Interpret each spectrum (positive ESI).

{"spectrum": "F1", "z": "1+", "prec_mz": 450.3217, "moz": [158.079,177.127,201.164,215.180,321.256,339.267,340.272,414.299,415.304,416.310,432.312,433.313], "relInt": [3,3,7,5,7,11,3,100,34,8,36,9], "annotation": ["","C12H17O+","C15H21+","C16H23+","","","","","","","C26H42NO4+ (loss of H2O)",""]}
Result: Putatively Glycoursodeoxycholic acid (C26H43NO5, [M+H]+): C12CCC3(C)C(C(C)CCC(=O)NCC(=O)O)CCC3C1C(O)CC1CC(O)CCC12C Isomers are not excluded. (Lipids and lipid-like molecules / Steroids and steroid derivatives). It comes off at 4.9 min.

{"spectrum": "F2", "z": "1+", "prec_mz": 450.3226, "moz": [163.112,175.151,201.164,215.182,339.268,414.300,415.304,416.309,432.311,433.315], "relInt": [3,3,6,4,14,100,33,4,34,12], "annotation": ["C11H15O+","","C15H21+","","","C26H40NO3+ (loss of 2 H2O)","","","C26H42NO4+ (loss of H2O)",""]}
Result: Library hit: Glycoursodeoxycholic acid; C26H43NO5; [M+H]+; CC(CCC(=O)NCC(=O)O)C1CCC2C3C(O)CC4CC(O)CCC4(C)C3CCC12C. A positional isomer or stereoisomer could give the same spectrum. Belongs to Steroids and steroid derivatives. It comes off at 4.9 min.

{"spectrum": "F3", "z": "1+", "prec_mz": 450.3217, "moz": [215.179,321.258,339.269,340.272,414.300,415.304,416.307,432.311,433.314,450.322], "relInt": [4,5,12,3,100,27,4,17,5,5], "annotation": ["C16H23+","C24H33+ (loss of C2H11NO5)","C24H35O+ (loss of C2H9NO4)","","C26H40NO3+ (loss of 2 H2O)","","","C26H42NO4+ (loss of H2O)","","precursor"]}
Result: C26H43NO5, seen as [M+H]+. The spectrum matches Glycoursodeoxycholic acid, CC(CCC(=O)NCC(=O)O)C1CCC2C3C(O)CC4CC(O)CCC4(C)C3CCC12C (MSI level 2). The isomer Glycohyodeoxycholic acid (CC(CCC(=O)NCC(=O)O)C1CCC2C3CC(O)C4CC(O)CCC4(C)C3CCC12C) fits about as well. Compound class: Lipids and lipid-like molecules > Steroids and steroid derivatives. It comes off at 5.0 min.

{"spectrum": "F4", "z": "1+", "prec_mz": 450.3218, "moz": [158.081,215.180,321.258,339.269,414.301,415.303,416.306,432.311,433.314,450.321], "relInt": [3,4,6,12,100,29,4,17,5,6], "annotation": ["C7H12NO3+","C16H23+","C24H33+ (loss of C2H11NO5)","C24H35O+ (loss of C2H9NO4)","C26H40NO3+ (loss of 2 H2O)","","","C26H42NO4+ (loss of H2O)","","precursor"]}
Result: [M+H]+ of Glycoursodeoxycholic acid (C26H43NO5); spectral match. CC(CCC(=O)NCC(=O)O)C1CCC2C3C(O)CC4CC(O)CCC4(C)C3CCC12C Alternative with the same formula: Glycohyodeoxycholic acid (CC(CCC(=O)NCC(=O)O)C1CCC2C3CC(O)C4CC(O)CCC4(C)C3CCC12C). Belongs to Lipids and lipid-like molecules / Steroids and steroid derivatives. It comes off at 5.0 min.

{"spectrum": "F5", "z": "1+", "prec_mz": 899.6357, "moz": [215.180,321.260,339.267,340.274,414.300,415.303,416.308,432.312,433.312,450.321,451.324,452.332,899.640], "relInt": [3,6,14,5,100,28,4,22,5,77,21,3,10], "annotation": ["","","","","C26H40NO3+","","","C26H42NO4+","","C26H44NO5+","","","precursor"]}
Result: Composition C52H87N2O10+; not identified further. Likely class: Steroids and steroid derivatives. It comes off at 5.0 min.

{"spectrum": "F6", "z": "1+", "prec_mz": 450.3215, "moz": [161.133,201.164,215.180,321.258,339.269,414.301,415.304,416.305,432.312,433.316,450.322], "relInt": [3,3,3,6,13,100,28,3,17,6,6], "annotation": ["C12H17+","C15H21+","C16H23+","C24H33+ (loss of C2H11NO5)","C24H35O+ (loss of C2H9NO4)","C26H40NO3+ (loss of 2 H2O)","","","C26H42NO4+ (loss of H2O)","","precursor"]}
Result: [M+H]+, C26H43NO5, CC(CCC(=O)NCC(=O)O)C1CCC2C3C(O)CC4CC(O)CCC4(C)C3CCC12C, Glycoursodeoxycholic acid [level 2] Could also be Glycohyodeoxycholic acid (CC(CCC(=O)NCC(=O)O)C1CCC2C3CC(O)C4CC(O)CCC4(C)C3CCC12C). Compound class: Lipids and lipid-like molecules / Steroids and steroid derivatives. It comes off at 5.0 min.

{"spectrum": "F7", "z": "1+", "prec_mz": 899.6376, "moz": [158.083,173.130,201.167,215.182,229.159,321.262,339.270,340.270,414.302,415.302,416.312,432.311,433.316,450.320,451.322,488.279,506.249,899.634], "relInt": [4,3,3,5,6,10,22,5,100,22,4,23,12,76,19,5,4,10], "annotation": ["","","","","C16H21O+","","","","C26H40NO3+","C30H39O+","","C26H42NO4+","C23H45O7+","","","C31H38NO4+","","precursor"]}
Result: Composition C52H87N2O10+; not identified further. Likely class: Steroids and steroid derivatives. It comes off at 5.0 min.

{"spectrum": "F8", "z": "1+", "prec_mz": 508.3637, "moz": [87.043,145.102,159.116,185.133,199.145,211.148,227.180,239.174,253.194,379.304,380.301,454.330,455.339,456.343,472.341,473.345,474.346,506.355], "relInt": [5,8,9,5,7,6,12,5,8,16,8,100,25,6,71,23,10,5], "annotation": ["","C11H13+","","C14H17+","","C16H19+","C17H23+","","","","C19H42NO6+ (loss of C10H8)","C26H46O6+•","C26H47O6+ (loss of C3H3N)","","C29H46NO4+ (loss of 2 H2O)","","",""]}
Result: C29H50NO6+; most likely C29H49NO6 as [M+H]+. No structure assigned. Likely class: Steroids and steroid derivatives. It comes off at 5.1 min.

{"spectrum": "F9", "z": "1+", "prec_mz": 391.2846, "moz": [133.102,145.101,147.117,159.118,161.133,173.133,199.147,213.164,247.169,319.242,337.253,338.257,355.263,356.266,357.270,373.274,374.278,391.285], "relInt": [4,3,4,7,4,4,5,4,4,6,33,9,100,27,3,74,18,8], "annotation": ["","","","C12H15+","","","","C16H21+ (loss of C8H18O4)","","C24H31+ (loss of H8O4)","C24H33O+ (loss of 3 H2O)","","C24H35O2+ (loss of 2 H2O)","","","C24H37O3+ (loss of H2O)","","precursor"]}
Result: Composition C24H39O4+; not identified further. Likely class: Steroids and steroid derivatives. Possibly formed in the source. It comes off at 5.1 min.

{"spectrum": "F10", "z": "1+", "prec_mz": 781.5614, "moz": [159.117,173.133,199.148,213.164,241.159,247.170,319.242,337.253,338.256,355.264,356.267,357.268,373.274,374.278,391.284,392.288,393.290,781.560], "relInt": [3,3,3,3,3,4,7,35,8,100,25,4,72,18,99,29,4,13], "annotation": ["","","","","","C16H23O2+","C24H31+","C24H33O+","","C24H35O2+","","","C24H37O3+","","C24H39O4+","","","precursor"]}
Result: Composition C48H77O8+; not identified further. Likely class: Steroids and steroid derivatives. It comes off at 5.1 min.

{"spectrum": "F11", "z": "1+", "prec_mz": 798.5881, "moz": [199.149,319.240,337.253,338.254,355.263,356.266,373.274,374.277,391.284,392.288,393.289,408.223,408.311,409.313,410.315,413.267,429.230,447.244], "relInt": [5,6,25,6,94,21,79,18,100,28,4,5,98,34,4,51,7,11], "annotation": ["C15H19+","","C24H33O+","","C24H35O2+","","C24H37O3+","","C24H39O4+","","","","C24H42NO4+","","","","",""]}
Result: Composition C48H80NO8+; not identified further. Another ion of the same compound would help confirm this. It comes off at 5.1 min.

{"spectrum": "F12", "z": "1+", "prec_mz": 781.5615, "moz": [319.242,337.253,338.257,355.264,356.267,373.274,374.278,391.285,392.288,393.290,781.562], "relInt": [4,21,5,61,16,54,14,100,29,4,16], "annotation": ["","C24H33O+","","C24H35O2+","","C24H37O3+","","C24H39O4+","","","precursor"]}
Result: Composition C48H77O8+; not identified further. Likely class: Steroids and steroid derivatives. It comes off at 5.1 min.

{"spectrum": "F13", "z": "1+", "prec_mz": 391.2847, "moz": [133.102,145.102,147.117,159.117,161.133,173.133,185.133,199.148,213.164,227.179,319.243,337.253,338.256,355.264,356.267,373.274,374.277,391.284], "relInt": [5,6,6,8,5,5,4,8,7,4,7,35,10,100,26,61,16,7], "annotation": ["C10H13+","C11H13+","C11H15+","C12H15+","C12H17+","C13H17+","C14H17+","C15H19+ (loss of C9H20O4)","C16H21+ (loss of C8H18O4)","C17H23+ (loss of C7H16O4)","C24H31+ (loss of H8O4)","C24H33O+ (loss of 3 H2O)","","C24H35O2+ (loss of 2 H2O)","","C24H37O3+ (loss of H2O)","","precursor"]}
Result: Composition C24H39O4+; not identified further. Likely class: Steroids and steroid derivatives. Possibly formed in the source. It comes off at 5.1 min.

{"spectrum": "F14", "z": "1+", "prec_mz": 798.5878, "moz": [199.148,319.242,337.252,338.258,355.264,356.266,357.269,373.274,374.278,391.285,392.288,408.311,409.314,413.267,429.229,447.243,614.400], "relInt": [3,4,27,6,83,20,4,75,19,88,28,100,25,37,4,8,4], "annotation": ["","","","","C24H35O2+","","","C24H37O3+","","C24H39O4+","","C24H42NO4+","","","C25H33O6+","",""]}
Result: Composition C48H80NO8+; not identified further. Another ion of the same compound would help confirm this. It comes off at 5.1 min.

{"spectrum": "F15", "z": "1+", "prec_mz": 635.3797, "moz": [137.099,165.091,166.097,257.183,259.166,289.250,321.151,441.340,442.341,443.344,459.347,460.347,559.272], "relInt": [5,100,8,4,4,7,4,21,7,4,11,7,4], "annotation": ["","C10H13O2+","","","","","","","","","C29H47O4+ (loss of C6H8O6)","",""]}
Result: Composition C35H55O10+; not identified further. Another ion of the same compound would help confirm this. It comes off at 5.4 min.

{"spectrum": "F16", "z": "1+", "prec_mz": 675.3724, "moz": [99.082,117.093,199.019,233.173,305.154,319.135,357.149,359.140,460.349,481.322,482.340,498.323,499.339,500.340,501.340,541.349,657.478,675.372], "relInt": [5,7,5,10,4,4,5,4,5,13,4,8,92,28,5,6,9,100], "annotation": ["","","","","C21H21O2+","C21H19O3+","C24H21O3+","","","","","","C29H48NaO5+ (loss of C6H8O6)","","C25H50NaO8+ (loss of C10H6O3)","C31H50NaO6+ (loss of C4H6O5)","","precursor"]}
Result: Composition C35H56NaO11+; not identified further. It comes off at 5.4 min.

{"spectrum": "F17", "z": "1+", "prec_mz": 785.5934, "moz": [119.086,121.100,135.114,171.058,190.150,215.181,235.171,321.270,341.229,355.271,357.281,358.162,358.281,375.290,385.886,395.226,601.368,783.339], "relInt": [10,7,10,7,6,8,13,7,7,8,100,6,32,26,8,7,7,23], "annotation": ["C9H11+","C9H13+","","","","","","","","","C24H37O2+","","","C24H39O3+","","","",""]}
Result: Composition C48H81O8+; not identified further. It comes off at 5.4 min.

{"spectrum": "F18", "z": "1+", "prec_mz": 785.5930, "moz": [247.170,339.267,357.279,358.283,359.284,375.288,376.294,767.582,785.591], "relInt": [3,6,100,23,4,17,4,3,14], "annotation": ["","","C24H37O2+","","","","","","precursor"]}
Result: Composition C48H81O8+; not identified further. Likely class: Steroids and steroid derivatives. It comes off at 5.5 min.

{"spectrum": "F19", "z": "1+", "prec_mz": 454.2940, "moz": [161.128,216.065,282.282,313.275,314.279,315.277,393.244,436.283,437.288,438.292,452.234,454.294], "relInt": [4,7,22,100,17,3,9,20,7,4,7,60], "annotation": ["","","","C19H37O3+ (loss of C2H8NO4P)","","","","C21H43NO6P+ (loss of H2O)","","","","precursor"]}
Result: Lipid: LPE 16:0 (C21H44NO7P, [M+H]+). It comes off at 5.9 min.

{"spectrum": "F20", "z": "1+", "prec_mz": 454.2933, "moz": [124.081,128.032,155.010,221.148,276.157,313.275,314.277,315.278,327.273,351.196,371.159,385.179,393.235,394.237,399.171,436.278,452.240,454.294], "relInt": [6,5,5,5,6,100,15,5,5,6,5,5,6,5,5,21,7,83], "annotation": ["","","C3H8O5P+","","","C19H37O3+ (loss of C2H8NO4P)","","","","","","","","C18H37NO6P+ (loss of C3H8O)","","","","precursor"]}
Result: Fragments are those of a lysophosphatidylethanolamine. Mass fits LPE 16:0, C21H44NO7P, as [M+H]+. Branching and the place of the chain on the backbone are not determined. It comes off at 5.9 min.

{"spectrum": "F21", "z": "1+", "prec_mz": 431.3121, "moz": [100.038,106.050,116.035,121.101,145.061,163.071,177.107,233.222,251.239,280.263,298.273,326.269,327.272,395.294,413.302,414.302,431.310], "relInt": [3,38,7,4,31,18,3,5,4,6,17,100,25,6,52,18,8], "annotation": ["","C3H8NO3+","C4H6NO3+","C9H13+","C5H9N2O3+","C5H11N2O4+","","","","C18H34NO+ (loss of C4H9NO5)","","C19H36NO3+ (loss of C3H7NO3)","","","C22H41N2O5+ (loss of H2O)","","precursor"]}
Result: C22H43N2O6+; most likely C22H42N2O6 as [M+H]+. No structure assigned. Likely class: Carboxylic acids and derivatives. It comes off at 5.9 min.
Chance of each structure for C22H42N2O6 [M+H]+: N-3-hydroxy-13-methyl-hexadecanoyl glycyl-serine, CC(C)CCCCCCCCCCCC(O)CC(=O)NCC(=O)NC(CO)C(=O)O: 0.46 | CCCCCCCCCCCCCCC(O)CC(=O)NCC(=O)NC(CO)C(=O)O (in silico): 0.04 | something else: 0.50

{"spectrum": "F22", "z": "1+", "prec_mz": 431.3127, "moz": [106.051,145.061,163.072,251.236,280.264,298.275,326.269,327.272,328.277,395.290,396.304,413.303,414.306,431.312], "relInt": [39,32,30,6,10,18,100,22,3,11,3,65,17,10], "annotation": ["C3H8NO3+","C5H9N2O3+","C5H11N2O4+","","C18H34NO+ (loss of C4H9NO5)","C18H36NO2+ (loss of C4H7NO4)","C19H36NO3+ (loss of C3H7NO3)","","","C22H39N2O4+ (loss of 2 H2O)","","","","precursor"]}
Result: C22H43N2O6+; most likely C22H42N2O6 as [M+H]+. No structure assigned. Likely class: Carboxylic acids and derivatives. It comes off at 6.0 min.
Chance of each structure for C22H42N2O6 [M+H]+: N-3-hydroxy-13-methyl-hexadecanoyl glycyl-serine, CC(C)CCCCCCCCCCCC(O)CC(=O)NCC(=O)NC(CO)C(=O)O: 0.46 | CCCCCCCCCCCCCCC(O)CC(=O)NCC(=O)NC(CO)C(=O)O (in silico): 0.04 | something else: 0.50

{"spectrum": "F23", "z": "1+", "prec_mz": 526.4320, "moz": [89.060,133.086,134.090,177.113,183.209,221.138,265.164,271.264,283.173,315.297,327.199,328.208,509.404,510.411,511.411,523.322,524.333,526.430], "relInt": [60,24,4,14,4,8,3,13,6,5,18,4,100,25,7,3,3,90], "annotation": ["","","","","","","","C17H35O2+","","","","","C27H57O8+ (loss of NH3)","","","","","precursor"]}
Result: C27H60NO8+; most likely C27H56O8 as [M+NH4]+. No structure assigned. Likely class: Organooxygen compounds. It comes off at 7.0 min.
Chance of each structure for C27H56O8 [M+NH4]+: CCCCCCCCCCCCCOCCOCCOCCOCCOCCOCCOCCO: 0.23 | CC(C)CCCCCCCCCCOCCOCCOCCOCCOCCOCCOCCO: 0.16 | something else: 0.61

{"spectrum": "F24", "z": "1+", "prec_mz": 282.2796, "moz": [83.086,85.102,95.086,97.101,100.077,109.100,111.117,114.092,121.103,123.116,135.118,149.132,156.138,243.232,247.243,265.253,266.255,282.279], "relInt": [7,4,4,5,3,3,3,5,4,3,4,4,3,3,10,17,4,100], "annotation": ["C6H11+ (loss of C12H25NO)","C6H13+ (loss of C12H23NO)","C7H11+ (loss of C11H25NO)","C7H13+ (loss of C11H23NO)","","","C8H15+ (loss of C10H21NO)","C6H12NO+ (loss of C12H24)","","C9H15+ (loss of C9H21NO)","","C11H17+ (loss of C7H19NO)","C9H18NO+ (loss of C9H18)","","C18H31+ (loss of H2O + NH3)","C18H33O+ (loss of NH3)","","precursor"]}
Result: C18H36NO+; most likely C18H35NO as [M+H]+. No structure assigned. Likely class: Fatty Acyls. It comes off at 7.2 min.

{"spectrum": "F25", "z": "1+", "prec_mz": 166.0978, "moz": [83.060,124.087,125.070,125.091,148.085,150.091,166.099], "relInt": [9,92,5,7,9,4,100], "annotation": ["C4H7N2+ (loss of C4H5NO)","C6H10N3+ (loss of C2H2O)","","","","","precursor"]}
Result: C8H12N3O+; most likely C8H11N3O as [M+H]+. No structure assigned. Likely class: Organonitrogen compounds. It comes off at 8.7 min.
Chance of each structure for C8H11N3O [M+H]+: N-(4,6-dimethylpyrimidin-2-yl)acetamide, CC(=O)Nc1nc(C)cc(C)n1: 0.05 | N-(2,5-dimethylpyrimidin-4-yl)acetamide, CC(=O)Nc1nc(C)ncc1C (in silico): 0.05 | something else: 0.90

{"spectrum": "F26", "z": "1+", "prec_mz": 166.0972, "moz": [84.045,85.048,117.064,122.957,124.087,125.090,149.067,166.097], "relInt": [11,4,2,2,59,4,3,100], "annotation": ["C4H6NO+ (loss of C4H6N2)","","","","C6H10N3+ (loss of C2H2O)","","","precursor"]}
Result: C8H12N3O+; most likely C8H11N3O as [M+H]+. No structure assigned. Likely class: Organonitrogen compounds. It comes off at 8.9 min.
Chance of each structure for C8H11N3O [M+H]+: N-(4,6-dimethylpyrimidin-2-yl)acetamide, CC(=O)Nc1nc(C)cc(C)n1: 0.05 | N-(2,5-dimethylpyrimidin-4-yl)acetamide, CC(=O)Nc1nc(C)ncc1C (in silico): 0.05 | something else: 0.90

{"spectrum": "F27", "z": "1+", "prec_mz": 166.0980, "moz": [83.063,124.087,125.072,126.102,148.091,149.070,150.071,166.097], "relInt": [5,100,6,4,6,3,6,77], "annotation": ["","C6H10N3+ (loss of C2H2O)","C6H9N2O+ (loss of C2H3N)","","","","","precursor"]}
Result: C8H12N3O+; most likely C8H11N3O as [M+H]+. No structure assigned. Likely class: Organonitrogen compounds. It comes off at 8.9 min.
Chance of each structure for C8H11N3O [M+H]+: N-(4,6-dimethylpyrimidin-2-yl)acetamide, CC(=O)Nc1nc(C)cc(C)n1: 0.05 | N-(2,5-dimethylpyrimidin-4-yl)acetamide, CC(=O)Nc1nc(C)ncc1C (in silico): 0.05 | something else: 0.90

{"spectrum": "F28", "z": "1+", "prec_mz": 166.0980, "moz": [84.046,123.079,124.087,125.039,125.071,125.088,148.088,166.097], "relInt": [2,3,80,3,5,4,5,100], "annotation": ["","","C6H10N3+ (loss of C2H2O)","","C6H9N2O+ (loss of C2H3N)","","C8H10N3+ (loss of H2O)","precursor"]}
Result: C8H12N3O+; most likely C8H11N3O as [M+H]+. No structure assigned. Likely class: Organonitrogen compounds. It comes off at 9.3 min.
Chance of each structure for C8H11N3O [M+H]+: N-(4,6-dimethylpyrimidin-2-yl)acetamide, CC(=O)Nc1nc(C)cc(C)n1: 0.05 | N-(2,5-dimethylpyrimidin-4-yl)acetamide, CC(=O)Nc1nc(C)ncc1C (in silico): 0.05 | something else: 0.90

{"spectrum": "F29", "z": "1+", "prec_mz": 178.1226, "moz": [97.071,119.049,124.084,136.098,178.124], "relInt": [6,25,10,7,100], "annotation": ["","C8H7O+ (loss of C3H9N)","","","precursor"]}
Result: Composition C11H16NO+; not identified further. It comes off at 9.8 min.

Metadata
Source: Homo sapiens
Mass spectrometer: maXis impact HD
Method: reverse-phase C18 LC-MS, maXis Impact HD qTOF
Material: stool (fecal swab)
Extract: 90% ethanol-water
Dataset: American Gut Phase 1 - Metabolomics
